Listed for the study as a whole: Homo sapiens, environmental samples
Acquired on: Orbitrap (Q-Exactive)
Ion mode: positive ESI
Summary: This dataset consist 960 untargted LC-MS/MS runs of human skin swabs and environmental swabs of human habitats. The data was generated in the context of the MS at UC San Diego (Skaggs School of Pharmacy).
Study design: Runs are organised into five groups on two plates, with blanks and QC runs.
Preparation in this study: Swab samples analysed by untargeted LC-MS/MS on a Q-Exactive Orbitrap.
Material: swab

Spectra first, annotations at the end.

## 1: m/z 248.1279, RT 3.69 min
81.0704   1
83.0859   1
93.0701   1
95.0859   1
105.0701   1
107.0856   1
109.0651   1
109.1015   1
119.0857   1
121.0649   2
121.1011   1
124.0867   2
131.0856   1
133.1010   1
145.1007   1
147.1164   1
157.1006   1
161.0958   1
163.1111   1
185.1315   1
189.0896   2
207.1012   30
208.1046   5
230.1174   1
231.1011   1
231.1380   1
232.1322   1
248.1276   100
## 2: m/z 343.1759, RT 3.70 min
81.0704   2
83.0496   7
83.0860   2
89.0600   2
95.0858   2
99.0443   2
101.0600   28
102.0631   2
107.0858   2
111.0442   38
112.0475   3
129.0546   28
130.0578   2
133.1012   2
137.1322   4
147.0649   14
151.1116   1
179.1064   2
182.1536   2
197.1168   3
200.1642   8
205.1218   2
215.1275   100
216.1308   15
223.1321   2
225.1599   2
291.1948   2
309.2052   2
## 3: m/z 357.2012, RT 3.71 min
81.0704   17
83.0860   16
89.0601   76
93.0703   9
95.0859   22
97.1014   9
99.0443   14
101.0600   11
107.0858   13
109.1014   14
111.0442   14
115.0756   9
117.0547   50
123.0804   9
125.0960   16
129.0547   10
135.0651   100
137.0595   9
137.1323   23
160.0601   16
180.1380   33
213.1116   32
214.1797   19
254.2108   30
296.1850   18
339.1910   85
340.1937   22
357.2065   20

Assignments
1 (248.1279): The ion is C14H18NO3+.
Assigned peaks: 81.0704 = C6H9+ (loss of C8H9NO3) | 95.0859 = C7H11+ (loss of C7H7NO3) | 105.0701 = C8H9+ (loss of C6H9NO3) | 107.0856 = C8H11+ (loss of C6H7NO3) | 109.0651 = C7H9O+ (loss of C7H9NO2) | 119.0857 = C9H11+ (loss of C5H7NO3) | 121.0649 = C8H9O+ (loss of C6H9NO2) | 145.1007 = C11H13+ (loss of C3H5NO3) | 161.0958 = C11H13O+ (loss of C3H5NO2) | 207.1012 = C12H15O3+ (loss of C2H3N) | 248.1276 = C14H18NO3+ precursor
2 (343.1759): The ion is C17H27O7+.
Assigned peaks: 83.0496 = C5H7O+ | 101.0600 = C5H9O2+ | 111.0442 = C6H7O2+ | 129.0546 = C6H9O3+ | 137.1322 = C10H17+ | 147.0649 = C6H11O4+ (loss of C11H16O3) | 215.1275 = C11H19O4+ (loss of C6H8O3)
3 (357.2012): Formula only (level 4): C17H28N2O6, [M+H]+.
Assigned peaks: 81.0704 = C6H9+ | 83.0860 = C6H11+ | 89.0601 = C4H9O2+ | 93.0703 = C7H9+ | 95.0859 = C7H11+ | 97.1014 = C7H13+ | 99.0443 = C5H7O2+ | 101.0600 = C5H9O2+ | 107.0858 = C8H11+ | 109.1014 = C8H13+ | 111.0442 = C6H7O2+ | 115.0756 = C6H11O2+ | 117.0547 = C5H9O3+ | 123.0804 = C8H11O+ | 125.0960 = C8H13O+ | 129.0547 = C6H9O3+ | 135.0651 = C5H11O4+ | 137.0595 = C8H9O2+ | 137.1323 = C10H17+ | 160.0601 = C6H10NO4+ (loss of C11H19NO2) | 180.1380 = C11H18NO+ (loss of C6H11NO5) | 213.1116 = C11H17O4+ (loss of C6H12N2O2) | 214.1797 = C12H24NO2+ (loss of C5H5NO4) | 254.2108 = C15H28NO2+ (loss of C2HNO4) | 296.1850 = C16H26NO4+ (loss of CH3NO2) | 339.1910 = C17H27N2O5+ (loss of H2O) | 357.2065 = C17H29N2O6+ precursor
